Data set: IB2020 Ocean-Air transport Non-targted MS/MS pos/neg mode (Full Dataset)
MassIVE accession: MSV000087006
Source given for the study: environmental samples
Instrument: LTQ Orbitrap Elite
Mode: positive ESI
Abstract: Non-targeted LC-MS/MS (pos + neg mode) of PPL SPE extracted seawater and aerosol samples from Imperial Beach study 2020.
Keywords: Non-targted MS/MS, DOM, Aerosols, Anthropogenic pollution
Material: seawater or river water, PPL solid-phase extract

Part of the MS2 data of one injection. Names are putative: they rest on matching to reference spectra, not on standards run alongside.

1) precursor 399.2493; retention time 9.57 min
55.0537  5 / 57.0693  15 [C4H9+] / 83.0848  19 [C6H11+] / 98.9833  10 [H4O4P+] / 101.0952  31 [C6H13O+] / 124.9990  6 [C2H6O4P+] / 143.0095  25 [C2H8O5P+] / 199.0718  100 [C6H16O5P+] / 200.0752  7 / 243.0976  4 [C8H20O6P+] / 299.1600  15 [C12H28O6P+]
Result: Tri(butoxyethyl)phosphate, C18H39O7P, [M+H]+, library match (level 2). SMILES CCCCOCCOP(=O)(OCCOCCCC)OCCOCCCC

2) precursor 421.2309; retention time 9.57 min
146.9809  40 [C2H5NaO4P+] / 203.0433  12 [C6H13NaO4P+] / 221.0537  18 [C6H15NaO5P+] / 321.1419  76 [C12H27NaO6P+] / 322.1453  9 / 421.2302  100 [C18H39NaO7P+ precursor]
Result: Ion C18H39NaO7P+, likely [M+Na]+ of C18H39O7P; structure open. Class: Organic phosphoric acids and derivatives.
Ranked candidates for C18H39O7P [M+Na]+: Tri(butoxyethyl)phosphate, CCCCOCCOP(=O)(OCCOCCCC)OCCOCCCC, p=0.17; something else, p=0.83

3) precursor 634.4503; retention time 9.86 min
57.0696  5 [C4H9+] / 71.0848  20 [C5H11+] / 85.1004  17 [C6H13+] / 87.0432  18 [C4H7O2+] / 89.0588  93 [C4H9O2+] / 107.0692  8 [C4H11O3+] / 121.0639  21 [C8H9O+] / 130.0853  6 / 131.0690  6 [C6H11O3+] / 133.0849  100 [C6H13O3+] / 147.0793  15 [C10H11O+] / 149.0947  6 [C10H13O+] / 163.1103  5 [C11H15O+] / 165.0898  27 [C10H13O2+] / 177.1108  22 [C8H17O4+] / 191.1051  6 [C12H15O2+] / 193.1221  4 / 209.1159  9 [C12H17O3+] / 247.2039  66 [C17H27O+] / 273.2192  7 [C19H29O+] / 289.2507  4 [C20H33O+] / 291.2298  86 [C19H31O2+]
Result: Composition C33H64NO10+; not identified further.

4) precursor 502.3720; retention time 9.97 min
57.0696  3 / 71.0848  19 [C5H11+] / 85.1004  17 [C6H13+] / 87.0434  6 [C4H7O2+] / 89.0589  90 / 107.0692  5 [C4H11O3+] / 121.0638  53 [C8H9O+] / 130.0854  4 / 133.0849  100 / 135.0796  12 [C9H11O+] / 139.0744  3 / 147.0793  19 [C10H11O+] / 149.0949  23 [C10H13O+] / 163.1106  6 [C11H15O+] / 165.0899  69 [C10H13O2+] / 177.1112  23 / 209.1159  29 [C12H17O3+] / 247.2040  34 [C17H27O+] / 271.1526  7 [C14H23O5+] / 291.2299  69 / 315.1774  4 [C16H27O6+] / 359.2035  23 [C18H31O7+]
Result: Composition C27H52NO7+; not identified further.

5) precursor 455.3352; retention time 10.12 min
57.0697  8 [C4H9+] / 61.9137  5 / 71.0850  16 [C5H11+] / 85.1001  26 [C6H13+] / 89.0589  73 / 91.9949  6 / 119.8844  5 / 121.0639  100 [C8H9O+] / 130.0853  6 / 133.0849  72 / 147.0792  19 [C10H11O+] / 152.0241  5 / 163.1104  8 [C11H15O+] / 165.0900  80 [C10H13O2+] / 203.8252  5 / 209.1151  22 [C12H17O3+] / 261.2195  50 [C18H29O+] / 305.2444  43 [C20H33O2+] / 315.1776  17 [C16H27O6+] / 357.2401  6 [C23H33O3+ (C3H14O3 lost)] / 433.2988  7 / 437.3372  11
Result: Ion C26H47O6+, likely [M+H]+ of C26H46O6; structure open.

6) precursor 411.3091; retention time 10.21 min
57.0699  8 [C4H9+] / 71.0848  18 [C5H11+] / 85.1003  31 [C6H13+] / 89.0588  58 / 93.0689  3 / 107.0695  4 [C4H11O3+] / 121.0638  100 [C8H9O+] / 133.0849  42 / 135.0795  8 [C9H11O+] / 139.0741  7 [C8H11O2+] / 147.0794  14 [C10H11O+] / 149.0949  7 [C10H13O+] / 163.1106  3 / 165.0898  75 [C10H13O2+] / 177.1109  5 / 183.1004  7 [C10H15O3+] / 209.1158  16 [C12H17O3+] / 227.1258  5 [C12H19O4+] / 261.2192  21 [C18H29O+] / 271.1519  28 [C14H23O5+] / 305.2453  15 [C20H33O2+]
Result: Ion C24H43O5+, likely [M+H]+ of C24H42O5; structure open.

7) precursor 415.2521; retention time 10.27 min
87.0433  5 [C4H7O2+] / 89.0588  100 [C4H9O2+] / 107.0693  8 [C4H11O3+] / 119.0846  4 / 130.0854  4 / 133.0848  82 [C6H13O3+] / 177.1107  14 [C8H17O4+]
Result: [M+H]+ of C18H38O10. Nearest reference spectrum Nonaethylene glycol, OCCOCCOCCOCCOCCOCCOCCOCCOCCO; the fit is partial, so an isomer is as likely.

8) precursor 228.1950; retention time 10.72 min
67.0536  13 [C5H7+] / 69.0692  11 [C5H9+] / 81.0692  28 [C6H9+] / 83.0848  36 [C6H11+] / 93.0690  9 [C7H9+] / 95.0847  100 [C7H11+] / 97.0641  7 [C6H9O+] / 97.1004  29 [C7H13+] / 109.1003  76 [C8H13+] / 111.0796  11 [C7H11O+] / 119.0846  15 [C9H11+] / 123.1159  14 [C9H15+] / 133.1003  24 [C10H13+ (C3H13NO2 lost)] / 137.0952  11 / 147.1160  13 [C11H15+ (C2H11NO2 lost)] / 149.1315  9 [C11H17+ (C2H9NO2 lost)] / 151.1471  13 [C11H19+ (C2H7NO2 lost)] / 175.1471  77 [C13H19+ (2 H2O + NH3 lost)] / 193.1575  30 [C13H21O+ (H2O + NH3 lost)] / 210.1838  71 [C13H24NO+ (H2O lost)] / 211.1681  7 [C13H23O2+ (NH3 lost)] / 228.1964  23 [C13H26NO2+ precursor]
Result: Composition C13H26NO2+; not identified further.

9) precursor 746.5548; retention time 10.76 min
86.0956  4 / 104.1061  100 [C5H14NO+] / 105.1093  4 / 132.1009  37 [C6H14NO2+] / 178.1063  7 [C7H16NO4+] / 746.5515  30 [C44H76NO8+ precursor]
Result: Ion C44H76NO8+, likely [M+H]+ of C44H75NO8; structure open.

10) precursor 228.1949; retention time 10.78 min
69.0692  8 [C5H9+] / 81.0692  17 [C6H9+] / 83.0847  26 [C6H11+] / 95.0847  60 [C7H11+] / 97.0639  7 [C6H9O+] / 97.1003  24 [C7H13+] / 109.1003  55 [C8H13+] / 111.0795  12 [C7H11O+] / 119.0847  13 [C9H11+] / 123.1159  9 [C9H15+] / 129.0900  6 [C7H13O2+ (C6H13N lost)] / 133.1002  19 [C10H13+ (C3H13NO2 lost)] / 137.0952  12 / 147.1158  12 [C11H15+ (C2H11NO2 lost)] / 149.1315  9 [C11H17+ (C2H9NO2 lost)] / 151.1107  7 [C10H15O+ (C3H11NO lost)] / 151.1471  15 [C11H19+ (C2H7NO2 lost)] / 175.1470  100 [C13H19+ (2 H2O + NH3 lost)] / 193.1575  53 [C13H21O+ (H2O + NH3 lost)] / 210.1839  52 [C13H24NO+ (H2O lost)] / 211.1680  17 [C13H23O2+ (NH3 lost)] / 228.1946  39 [C13H26NO2+ precursor]
Result: Composition C13H26NO2+; not identified further.

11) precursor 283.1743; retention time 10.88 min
89.0589  100 [C4H9O2+ (piece *CCOCCO)] / 107.0693  7 / 130.0853  5 / 133.0849  74 [C6H13O3+ (piece *CCOCCOCCO)] / 151.0951  3 [C6H15O4+ (piece *OCCOCCOCCO)] / 177.1110  14 [C8H17O4+ (piece *CCOCCOCCOCCO)] / 195.1214  3 [C8H19O5+ (piece *OCCOCCOCCOCCO)] / 239.1472  4 [C10H23O6+ (C2H4O lost)] / 283.1730  11 [C12H27O7+ precursor]
Result: [M+H]+ of Hexaethylene glycol (C12H26O7); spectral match. OCCOCCOCCOCCOCCOCCO

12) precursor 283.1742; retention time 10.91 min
89.0590  100 [C4H9O2+ (piece *CCOCCO)] / 107.0696  7 / 130.0855  4 / 133.0851  75 [C6H13O3+ (piece *CCOCCOCCO)] / 151.0955  4 [C6H15O4+ (piece *OCCOCCOCCO)] / 177.1111  14 [C8H17O4+ (piece *CCOCCOCCOCCO)] / 195.1226  3 / 239.1479  3 [C10H23O6+ (C2H4O lost)] / 283.1732  12 [C12H27O7+ precursor]
Result: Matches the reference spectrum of Hexaethylene glycol. Formula C12H26O7, ion [M+H]+, structure OCCOCCOCCOCCOCCOCCO.

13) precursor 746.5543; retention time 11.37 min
86.0957  4 [C5H12N+] / 104.1062  100 [C5H14NO+] / 132.1011  39 [C6H14NO2+] / 178.1064  6 [C7H16NO4+] / 493.2766  3 / 494.2768  3 / 746.5532  34 [C44H76NO8+ precursor]
Result: Ion C44H76NO8+, likely [M+H]+ of C44H75NO8; structure open. Class: Glycerolipids.

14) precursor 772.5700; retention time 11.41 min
86.0957  5 / 104.1062  100 [C5H14NO+] / 132.1010  38 [C6H14NO2+] / 178.1059  6 [C7H16NO4+] / 772.5688  33 [C46H78NO8+ precursor]
Result: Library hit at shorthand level: DGCC 36:6 | C46H77NO8 | [M+H]+.

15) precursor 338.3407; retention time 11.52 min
69.0693  14 / 71.0850  11 / 81.0692  16 [C6H9+] / 83.0849  28 [C6H11+] / 95.0848  21 [C7H11+] / 97.1004  40 [C7H13+] / 100.0749  14 [C5H10NO+] / 109.1004  18 [C8H13+] / 111.0796  11 [C7H11O+] / 111.1161  26 [C8H15+] / 114.0906  23 [C6H12NO+] / 121.1004  15 [C9H13+] / 123.1160  12 [C9H15+] / 128.1062  19 [C7H14NO+] / 135.1160  24 [C10H15+] / 139.1110  12 [C9H15O+] / 142.1218  14 [C8H16NO+] / 149.1317  22 [C11H17+] / 163.1472  14 [C12H19+] / 303.3031  49 [C22H39+ (H2O + NH3 lost)] / 321.3134  41 [C22H41O+ (NH3 lost)] / 338.3399  100 [C22H44NO+ precursor]
Result: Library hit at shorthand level: FA 22:1 amide | C22H43NO | [M+H]+.

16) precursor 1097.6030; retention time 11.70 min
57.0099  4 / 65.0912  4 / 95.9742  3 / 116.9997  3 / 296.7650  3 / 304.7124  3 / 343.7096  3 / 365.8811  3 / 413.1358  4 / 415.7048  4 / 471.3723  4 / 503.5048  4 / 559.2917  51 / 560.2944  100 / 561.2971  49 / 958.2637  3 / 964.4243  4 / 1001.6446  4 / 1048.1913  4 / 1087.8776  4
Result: No confident match or formula.

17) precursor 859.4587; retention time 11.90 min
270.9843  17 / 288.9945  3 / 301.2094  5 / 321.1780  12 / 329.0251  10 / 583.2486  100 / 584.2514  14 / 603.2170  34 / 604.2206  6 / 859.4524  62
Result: Unassigned.

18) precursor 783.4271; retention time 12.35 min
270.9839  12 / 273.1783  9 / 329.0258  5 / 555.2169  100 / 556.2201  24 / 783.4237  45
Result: No confident match or formula.

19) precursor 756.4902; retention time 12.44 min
95.0847  6 [C7H11+] / 211.2046  14 [C14H27O+] / 229.2143  5 [C14H29O2+] / 285.2408  100 [C17H33O3+] / 495.4381  28 [C31H59O4+]
Result: Lipid: SQDG 14:0_14:0 (C37H70O12S, [M+NH4]+).

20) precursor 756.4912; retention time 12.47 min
95.0849  4 / 211.2045  14 [C14H27O+] / 285.2407  100 [C17H33O3+] / 495.4373  23 [C31H59O4+] / 511.2525  3
Result: SQDG 14:0_14:0, C37H70O12S, [M+NH4]+; sulfoquinovosyldiacylglycerol by its class-specific fragments.

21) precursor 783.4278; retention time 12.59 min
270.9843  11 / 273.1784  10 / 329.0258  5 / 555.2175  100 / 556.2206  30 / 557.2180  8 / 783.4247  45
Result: Unknown.

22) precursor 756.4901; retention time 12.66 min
95.0848  5 [C7H11+] / 211.2043  13 [C14H27O+] / 229.2146  3 / 285.2405  100 [C17H33O3+] / 495.4374  28 [C31H59O4+] / 511.2527  3
Result: Level 3: SQDG 14:0_14:0 | C37H70O12S | [M+NH4]+.

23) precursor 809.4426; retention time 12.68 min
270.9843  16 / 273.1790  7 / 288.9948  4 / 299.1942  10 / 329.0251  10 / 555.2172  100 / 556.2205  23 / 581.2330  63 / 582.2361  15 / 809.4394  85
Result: Unknown.

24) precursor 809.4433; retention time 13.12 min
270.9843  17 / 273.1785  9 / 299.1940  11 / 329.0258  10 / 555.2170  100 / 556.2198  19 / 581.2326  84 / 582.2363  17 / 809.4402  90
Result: Not annotated.

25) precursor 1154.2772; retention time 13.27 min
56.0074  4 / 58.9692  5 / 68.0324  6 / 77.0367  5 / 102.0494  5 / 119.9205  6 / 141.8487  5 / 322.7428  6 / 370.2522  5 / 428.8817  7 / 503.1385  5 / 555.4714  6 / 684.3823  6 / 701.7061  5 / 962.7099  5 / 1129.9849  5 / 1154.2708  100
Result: Unassigned.
